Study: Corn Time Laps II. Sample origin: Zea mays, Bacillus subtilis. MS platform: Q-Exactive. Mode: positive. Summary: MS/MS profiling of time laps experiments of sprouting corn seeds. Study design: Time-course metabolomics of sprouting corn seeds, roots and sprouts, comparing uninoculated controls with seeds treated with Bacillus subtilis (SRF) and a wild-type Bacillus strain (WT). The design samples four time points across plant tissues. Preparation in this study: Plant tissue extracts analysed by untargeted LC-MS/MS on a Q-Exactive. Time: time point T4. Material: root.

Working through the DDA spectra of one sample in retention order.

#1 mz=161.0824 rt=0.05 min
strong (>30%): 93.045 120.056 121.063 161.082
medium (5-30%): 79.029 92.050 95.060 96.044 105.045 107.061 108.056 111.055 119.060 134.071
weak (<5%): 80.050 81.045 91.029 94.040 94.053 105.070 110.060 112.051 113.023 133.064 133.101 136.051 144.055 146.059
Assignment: Composition C8H9N4+; not identified further.
Fragment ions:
m/z 79.029 C4H3N2+ (C4H6N2 lost)
m/z 92.050 C6H6N+ (C2H3N3 lost)
m/z 93.045 C5H5N2+ (C3H4N2 lost)
m/z 95.060 C5H7N2+ (C3H2N2 lost)
m/z 105.045 C6H5N2+ (C2H4N2 lost)
m/z 107.061 C6H7N2+ (C2H2N2 lost)
m/z 108.056 C5H6N3+ (C3H3N lost)
m/z 119.060 C7H7N2+ (CH2N2 lost)
m/z 120.056 C6H6N3+ (C2H3N lost)
m/z 121.063 C6H7N3+•
m/z 134.071 C7H8N3+ (HCN lost)
m/z 161.082 precursor

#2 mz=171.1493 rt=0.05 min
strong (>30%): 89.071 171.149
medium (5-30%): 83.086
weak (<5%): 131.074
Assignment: Ion C9H19N2O+, likely [M+H]+ of C9H18N2O; structure open.
Fragment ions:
m/z 83.086 C6H11+ (C3H8N2O lost)
m/z 89.071 C3H9N2O+ (C6H10 lost)
m/z 171.149 precursor

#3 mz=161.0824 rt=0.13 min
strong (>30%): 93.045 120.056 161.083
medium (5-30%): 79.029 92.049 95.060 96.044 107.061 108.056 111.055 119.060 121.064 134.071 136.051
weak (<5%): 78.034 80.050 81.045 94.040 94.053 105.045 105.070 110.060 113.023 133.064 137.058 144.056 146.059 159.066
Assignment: Composition C8H9N4+; not identified further.
Fragment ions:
m/z 79.029 C4H3N2+ (C4H6N2 lost)
m/z 92.049 C6H6N+ (C2H3N3 lost)
m/z 93.045 C5H5N2+ (C3H4N2 lost)
m/z 95.060 C5H7N2+ (C3H2N2 lost)
m/z 105.045 C6H5N2+ (C2H4N2 lost)
m/z 107.061 C6H7N2+ (C2H2N2 lost)
m/z 108.056 C5H6N3+ (C3H3N lost)
m/z 119.060 C7H7N2+ (CH2N2 lost)
m/z 120.056 C6H6N3+ (C2H3N lost)
m/z 121.064 C6H7N3+•
m/z 134.071 C7H8N3+ (HCN lost)
m/z 144.056 C8H6N3+ (NH3 lost)
m/z 161.083 precursor

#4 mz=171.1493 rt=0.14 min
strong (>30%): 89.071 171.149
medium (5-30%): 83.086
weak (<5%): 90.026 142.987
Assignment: Ion C9H19N2O+, likely [M+H]+ of C9H18N2O; structure open.
Fragment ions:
m/z 83.086 C6H11+ (C3H8N2O lost)
m/z 89.071 C3H9N2O+ (C6H10 lost)
m/z 171.149 precursor
Ranked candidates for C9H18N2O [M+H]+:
1-Cyclohexyl-3-ethylurea, CCNC(=O)NC1CCCCC1 0.30
3-Cyclohexyl-1,1-dimethylurea, CN(C)C(=O)NC1CCCCC1 0.05
none of these 0.65

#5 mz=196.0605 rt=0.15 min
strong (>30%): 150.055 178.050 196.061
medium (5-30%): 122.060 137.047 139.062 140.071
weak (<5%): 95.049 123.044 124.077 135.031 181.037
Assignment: Ion C9H10NO4+, likely [M+H]+ of C9H9NO4; structure open.
Fragment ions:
m/z 122.060 C7H8NO+ (C2H2O3 lost)
m/z 123.044 C7H7O2+ (C2H3NO2 lost)
m/z 137.047 C7H7NO2+•
m/z 139.062 C7H9NO2+•
m/z 140.071 C7H10NO2+ (C2O2 lost)
m/z 150.055 C8H8NO2+ (CH2O2 lost)
m/z 178.050 C9H8NO3+ (H2O lost)
m/z 196.061 precursor
Ranked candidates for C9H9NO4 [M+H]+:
2-Hydroxy-7-methoxy-2H-1,4-benzoxazin-3(4H)-one, COc1ccc2c(c1)OC(O)C(=O)N2 0.55
none of these 0.45

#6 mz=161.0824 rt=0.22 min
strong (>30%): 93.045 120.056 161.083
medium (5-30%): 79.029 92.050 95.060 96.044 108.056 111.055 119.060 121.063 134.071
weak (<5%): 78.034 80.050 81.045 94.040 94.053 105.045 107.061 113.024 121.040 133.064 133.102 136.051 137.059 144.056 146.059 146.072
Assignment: Composition C8H9N4+; not identified further.
Fragment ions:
m/z 79.029 C4H3N2+ (C4H6N2 lost)
m/z 92.050 C6H6N+ (C2H3N3 lost)
m/z 93.045 C5H5N2+ (C3H4N2 lost)
m/z 95.060 C5H7N2+ (C3H2N2 lost)
m/z 107.061 C6H7N2+ (C2H2N2 lost)
m/z 108.056 C5H6N3+ (C3H3N lost)
m/z 119.060 C7H7N2+ (CH2N2 lost)
m/z 120.056 C6H6N3+ (C2H3N lost)
m/z 121.063 C6H7N3+•
m/z 134.071 C7H8N3+ (HCN lost)
m/z 161.083 precursor

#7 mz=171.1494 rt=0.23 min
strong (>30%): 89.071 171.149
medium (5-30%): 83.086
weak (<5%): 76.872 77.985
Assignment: Ion C9H19N2O+, likely [M+H]+ of C9H18N2O; structure open.
Fragment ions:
m/z 83.086 C6H11+ (C3H8N2O lost)
m/z 89.071 C3H9N2O+ (C6H10 lost)
m/z 171.149 precursor

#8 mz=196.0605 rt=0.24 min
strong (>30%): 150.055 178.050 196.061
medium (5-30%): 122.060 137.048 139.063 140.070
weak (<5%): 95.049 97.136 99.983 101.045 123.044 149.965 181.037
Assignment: Ion C9H10NO4+, likely [M+H]+ of C9H9NO4; structure open.
Fragment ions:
m/z 95.049 C6H7O+
m/z 122.060 C7H8NO+ (C2H2O3 lost)
m/z 123.044 C7H7O2+ (C2H3NO2 lost)
m/z 137.048 C7H7NO2+•
m/z 140.070 C7H10NO2+ (C2O2 lost)
m/z 150.055 C8H8NO2+ (CH2O2 lost)
m/z 178.050 C9H8NO3+ (H2O lost)
m/z 196.061 precursor
Ranked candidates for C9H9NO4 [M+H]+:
2-Hydroxy-7-methoxy-2H-1,4-benzoxazin-3(4H)-one, COc1ccc2c(c1)OC(O)C(=O)N2 0.55
none of these 0.45

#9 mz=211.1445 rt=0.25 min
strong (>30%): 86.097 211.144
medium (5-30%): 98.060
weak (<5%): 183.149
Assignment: Ion C11H19N2O2+, likely [M+H]+ of C11H18N2O2; structure open.
Fragment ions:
m/z 86.097 C5H12N+
m/z 98.060 C5H8NO+
m/z 183.149 C10H19N2O+ (CO lost)
m/z 211.144 precursor
Ranked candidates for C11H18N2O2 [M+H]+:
Cyclo(proline-leucine), CC(C)CC1NC(=O)C2CCCN2C1=O 0.36
none of these 0.64

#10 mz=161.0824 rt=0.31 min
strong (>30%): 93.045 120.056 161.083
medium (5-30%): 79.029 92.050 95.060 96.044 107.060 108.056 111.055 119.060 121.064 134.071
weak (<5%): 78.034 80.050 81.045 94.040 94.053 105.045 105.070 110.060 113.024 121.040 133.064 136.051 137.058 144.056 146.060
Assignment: Composition C8H9N4+; not identified further.
Fragment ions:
m/z 79.029 C4H3N2+ (C4H6N2 lost)
m/z 92.050 C6H6N+ (C2H3N3 lost)
m/z 93.045 C5H5N2+ (C3H4N2 lost)
m/z 94.040 C4H4N3+ (C4H5N lost)
m/z 95.060 C5H7N2+ (C3H2N2 lost)
m/z 107.060 C6H7N2+ (C2H2N2 lost)
m/z 108.056 C5H6N3+ (C3H3N lost)
m/z 119.060 C7H7N2+ (CH2N2 lost)
m/z 120.056 C6H6N3+ (C2H3N lost)
m/z 121.064 C6H7N3+•
m/z 134.071 C7H8N3+ (HCN lost)
m/z 161.083 precursor

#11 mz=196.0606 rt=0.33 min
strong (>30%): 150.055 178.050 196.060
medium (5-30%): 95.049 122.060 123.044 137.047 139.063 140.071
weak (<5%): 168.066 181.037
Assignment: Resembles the [M+H]+ spectrum of DIBOA (O=C1C(O)Oc2ccccc2N1O, m/z 182.0448); the precursor differs by +CH2. That gives C9H9NO4 ([M+H]+). Suggests one more CH2 (methylated form or homolog). The link is tentative.
Fragment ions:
m/z 95.049 C6H7O+
m/z 122.060 C7H8NO+ (C2H2O3 lost)
m/z 123.044 C7H7O2+ (C2H3NO2 lost)
m/z 137.047 C7H7NO2+•
m/z 150.055 C8H8NO2+ (CH2O2 lost)
m/z 168.066 C8H10NO3+ (CO lost)
m/z 178.050 C9H8NO3+ (H2O lost)
m/z 196.060 precursor

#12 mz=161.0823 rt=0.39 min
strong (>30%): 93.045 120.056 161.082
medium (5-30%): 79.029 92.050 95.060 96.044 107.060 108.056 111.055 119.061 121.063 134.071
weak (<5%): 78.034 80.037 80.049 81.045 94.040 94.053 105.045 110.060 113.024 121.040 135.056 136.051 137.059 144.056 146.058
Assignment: Composition C8H9N4+; not identified further.
Fragment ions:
m/z 79.029 C4H3N2+ (C4H6N2 lost)
m/z 92.050 C6H6N+ (C2H3N3 lost)
m/z 93.045 C5H5N2+ (C3H4N2 lost)
m/z 95.060 C5H7N2+ (C3H2N2 lost)
m/z 105.045 C6H5N2+ (C2H4N2 lost)
m/z 107.060 C6H7N2+ (C2H2N2 lost)
m/z 108.056 C5H6N3+ (C3H3N lost)
m/z 119.061 C7H7N2+ (CH2N2 lost)
m/z 120.056 C6H6N3+ (C2H3N lost)
m/z 121.063 C6H7N3+•
m/z 134.071 C7H8N3+ (HCN lost)
m/z 161.082 precursor

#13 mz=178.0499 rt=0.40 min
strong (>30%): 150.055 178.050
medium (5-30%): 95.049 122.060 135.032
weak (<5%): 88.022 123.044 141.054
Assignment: Composition C9H8NO3+; not identified further.
Fragment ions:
m/z 95.049 C6H7O+ (C3HNO2 lost)
m/z 122.060 C7H8NO+ (C2O2 lost)
m/z 135.032 C7H5NO2+•
m/z 150.055 C8H8NO2+ (CO lost)
m/z 178.050 precursor

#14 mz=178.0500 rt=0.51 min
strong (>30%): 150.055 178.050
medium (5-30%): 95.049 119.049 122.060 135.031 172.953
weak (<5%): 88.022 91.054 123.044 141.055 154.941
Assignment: Composition C9H8NO3+; not identified further.
Fragment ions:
m/z 95.049 C6H7O+ (C3HNO2 lost)
m/z 119.049 C8H7O+ (CHNO2 lost)
m/z 122.060 C7H8NO+ (C2O2 lost)
m/z 150.055 C8H8NO2+ (CO lost)
m/z 178.050 precursor

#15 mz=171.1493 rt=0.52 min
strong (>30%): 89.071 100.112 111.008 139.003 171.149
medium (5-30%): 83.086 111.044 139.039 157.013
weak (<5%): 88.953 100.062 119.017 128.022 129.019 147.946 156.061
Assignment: Ion C9H19N2O+, likely [M+H]+ of C9H18N2O; structure open.
Fragment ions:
m/z 83.086 C6H11+ (C3H8N2O lost)
m/z 89.071 C3H9N2O+ (C6H10 lost)
m/z 100.112 C6H14N+ (C3H5NO lost)
m/z 171.149 precursor
Ranked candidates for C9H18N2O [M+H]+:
2-amino-N-cyclohexylpropanamide, CC(N)C(=O)NC1CCCCC1 0.08
1-Cyclohexyl-3-ethylurea, CCNC(=O)NC1CCCCC1 0.03
none of these 0.89

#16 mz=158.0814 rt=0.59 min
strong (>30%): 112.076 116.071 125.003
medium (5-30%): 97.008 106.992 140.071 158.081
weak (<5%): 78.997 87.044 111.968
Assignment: Ion C7H12NO3+, likely [M+H]+ of C7H11NO3; structure open.
Fragment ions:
m/z 112.076 C6H10NO+ (CH2O2 lost)
m/z 116.071 C5H10NO2+ (C2H2O lost)
m/z 140.071 C7H10NO2+ (H2O lost)
m/z 158.081 precursor
Ranked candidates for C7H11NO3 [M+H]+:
N-acetylproline, CC(=O)N1CCCC1C(=O)O 0.34
none of these 0.66

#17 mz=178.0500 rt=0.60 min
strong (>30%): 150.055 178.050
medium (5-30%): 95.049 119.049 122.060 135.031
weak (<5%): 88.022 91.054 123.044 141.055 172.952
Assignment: Composition C9H8NO3+; not identified further.
Fragment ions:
m/z 95.049 C6H7O+ (C3HNO2 lost)
m/z 119.049 C8H7O+ (CHNO2 lost)
m/z 122.060 C7H8NO+ (C2O2 lost)
m/z 135.031 C7H5NO2+•
m/z 150.055 C8H8NO2+ (CO lost)
m/z 178.050 precursor

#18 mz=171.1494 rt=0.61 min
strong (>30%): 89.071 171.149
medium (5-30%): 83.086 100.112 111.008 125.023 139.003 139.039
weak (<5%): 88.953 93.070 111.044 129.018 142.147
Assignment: Ion C9H19N2O+, likely [M+H]+ of C9H18N2O; structure open.
Fragment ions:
m/z 83.086 C6H11+ (C3H8N2O lost)
m/z 89.071 C3H9N2O+ (C6H10 lost)
m/z 100.112 C6H14N+ (C3H5NO lost)
m/z 171.149 precursor

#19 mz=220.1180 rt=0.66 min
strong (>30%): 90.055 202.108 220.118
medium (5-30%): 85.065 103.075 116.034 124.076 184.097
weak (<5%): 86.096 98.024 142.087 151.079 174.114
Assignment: Neutral formula C9H17NO5 ([M+H]+); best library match pantothenic acid, SMILES CC(C)(CO)C(O)C(=O)NCCC(=O)O.
Fragment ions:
m/z 90.055 C3H8NO2+
m/z 98.024 C4H4NO2+
m/z 103.075 C5H11O2+ (*C(O)C(C)(C)CO)
m/z 116.034 C4H6NO3+ (*C(=O)NCCC(=O)O)
m/z 124.076 C7H10NO+ (C2H8O4 lost)
m/z 184.097 C9H14NO3+ (2 H2O lost)
m/z 202.108 C9H16NO4+ (H2O lost)
m/z 220.118 precursor

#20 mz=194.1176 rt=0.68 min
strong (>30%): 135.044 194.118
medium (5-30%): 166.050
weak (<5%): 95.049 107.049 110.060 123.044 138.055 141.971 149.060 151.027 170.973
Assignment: Composition C11H16NO2+; not identified further.
Fragment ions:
m/z 107.049 C7H7O+ (C4H9NO lost)
m/z 110.060 C6H8NO+ (C5H8O lost)
m/z 135.044 C8H7O2+ (C3H9N lost)
m/z 194.118 precursor
